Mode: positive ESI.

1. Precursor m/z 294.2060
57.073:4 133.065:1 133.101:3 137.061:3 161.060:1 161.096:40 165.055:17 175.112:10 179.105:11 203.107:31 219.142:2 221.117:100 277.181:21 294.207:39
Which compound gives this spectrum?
Ion formula C17H28NO3+; adduct and structure open. Class: Benzene and substituted derivatives. RT = 0.9 min.
Annotated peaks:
- m/z 294.207 C17H28NO3+ precursor
- m/z 277.181 C17H25O3+
- m/z 221.117 C13H17O3+
- m/z 175.112 C12H15O+
- m/z 165.055 C9H9O3+
- m/z 161.096 C11H13O+

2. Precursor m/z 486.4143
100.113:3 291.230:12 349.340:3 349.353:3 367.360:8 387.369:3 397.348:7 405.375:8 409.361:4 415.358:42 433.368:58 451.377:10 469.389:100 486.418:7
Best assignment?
Best ion formula, uncertain: C28H56NO5+. Another ion of the same compound would help confirm this. RT = 1.5 min.
Annotated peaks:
- m/z 486.418 C28H56NO5+ precursor
- m/z 469.389 C28H53O5+
- m/z 451.377 C28H51O4+
- m/z 433.368 C28H49O3+
- m/z 415.358 C28H47O2+
- m/z 405.375 C27H49O2+
- m/z 397.348 C28H45O+
- m/z 367.360 C24H47O2+

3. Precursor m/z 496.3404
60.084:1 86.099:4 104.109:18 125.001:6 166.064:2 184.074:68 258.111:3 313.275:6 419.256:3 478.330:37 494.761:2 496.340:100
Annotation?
C24H50NO7P, seen as [M+H]+: LPC 16:0. The spectrum gives chain length, not branching or attachment site. Compound class: lysophosphatidylcholine. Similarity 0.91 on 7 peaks. RT = 1.6 min.
Annotated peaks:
- m/z 496.340 C24H51NO7P+ precursor
- m/z 478.330 C24H49NO6P+
- m/z 419.256 C21H40O6P+
- m/z 313.275 C19H37O3+
- m/z 258.111 C8H21NO6P+
- m/z 184.074 C5H15NO4P+
- m/z 166.064 C5H13NO3P+
- m/z 125.001 C2H6O4P+

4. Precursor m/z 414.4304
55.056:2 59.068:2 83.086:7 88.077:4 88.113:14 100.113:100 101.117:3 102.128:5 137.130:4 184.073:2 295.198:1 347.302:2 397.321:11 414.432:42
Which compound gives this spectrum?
Ion formula C26H56NO2+; adduct and structure open. Class: Fatty Acyls. RT = 2.6 min.
Annotated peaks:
- m/z 414.432 C26H56NO2+ precursor
- m/z 83.086 C6H11+

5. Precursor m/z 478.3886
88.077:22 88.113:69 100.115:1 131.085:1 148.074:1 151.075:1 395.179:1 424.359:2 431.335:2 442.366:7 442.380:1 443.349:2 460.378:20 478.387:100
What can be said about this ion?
Ion formula C29H52NO4+; adduct and structure open. RT = 3.4 min.
Annotated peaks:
- m/z 478.387 C29H52NO4+ precursor
- m/z 460.378 C29H50NO3+
- m/z 88.113 C5H14N+
- m/z 88.077 C4H10NO+

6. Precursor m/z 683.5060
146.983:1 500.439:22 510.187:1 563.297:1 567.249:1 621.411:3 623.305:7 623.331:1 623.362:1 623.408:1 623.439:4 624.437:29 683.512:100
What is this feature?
Likely formula C36H73N2O6P ([M+Na]+, ion C36H73N2NaO6P+). Class: Sphingolipids. RT = 4.7 min.
Annotated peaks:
- m/z 683.512 C36H73N2NaO6P+ precursor
- m/z 624.437 C33H64NNaO6P+
- m/z 623.439 C34H65NaO6P+

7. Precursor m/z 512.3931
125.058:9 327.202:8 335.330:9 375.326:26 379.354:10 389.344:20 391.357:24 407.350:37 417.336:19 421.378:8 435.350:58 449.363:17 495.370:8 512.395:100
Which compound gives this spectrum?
Likely formula C29H50O6 ([M+NH4]+, ion C29H54NO6+). RT = 4.8 min.
Annotated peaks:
- m/z 512.395 C29H54NO6+ precursor
- m/z 495.370 C29H51O6+
- m/z 449.363 C28H49O4+
- m/z 435.350 C27H47O4+
- m/z 417.336 C27H45O3+
- m/z 391.357 C26H47O2+
- m/z 389.344 C26H45O2+
- m/z 375.326 C25H43O2+
- m/z 335.330 C23H43O+

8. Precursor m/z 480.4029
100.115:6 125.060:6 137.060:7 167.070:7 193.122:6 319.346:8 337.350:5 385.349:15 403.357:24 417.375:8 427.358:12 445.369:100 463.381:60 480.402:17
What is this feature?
Likely formula C29H50O4 ([M+NH4]+, ion C29H54NO4+). RT = 4.9 min.
Structure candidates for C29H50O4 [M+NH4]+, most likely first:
- CC1=C(CCC(C)(O)CCCC(C)CCCC(C)CCCC(C)C)C(=O)C2(C)OC2(C)C1=O 16%
- Alpha-Tocospiro A, CC(=O)C1(O)C(C)=C(C)C(=O)C12CCC(C)(CCCC(C)CCCC(C)CCCC(C)C)O2 15%
- CC1=C(C)C(=O)C2(CCC(C)(O)CCCC(C)CCCC(C)CCCC(C)C)OC2(C)C1=O 10%
- CC1=C2CCC(C)(CCCC(C)CCCC(C)CCCC(C)C)OC23OC3(C)C(C)(O)C1=O 7%
- CC(=O)C12OC(C)(CCCC(C)CCCC(C)CCCC(C)C)CCC1(O)C(=O)C(C)=C2C 5%
- something else 47%
Annotated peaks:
- m/z 480.402 C29H54NO4+ precursor
- m/z 463.381 C29H51O4+
- m/z 445.369 C29H49O3+
- m/z 427.358 C29H47O2+
- m/z 417.375 C28H49O2+
- m/z 403.357 C27H47O2+
- m/z 385.349 C27H45O+
- m/z 193.122 C12H17O2+
- m/z 167.070 C9H11O3+
- m/z 137.060 C8H9O2+
- m/z 125.060 C7H9O2+

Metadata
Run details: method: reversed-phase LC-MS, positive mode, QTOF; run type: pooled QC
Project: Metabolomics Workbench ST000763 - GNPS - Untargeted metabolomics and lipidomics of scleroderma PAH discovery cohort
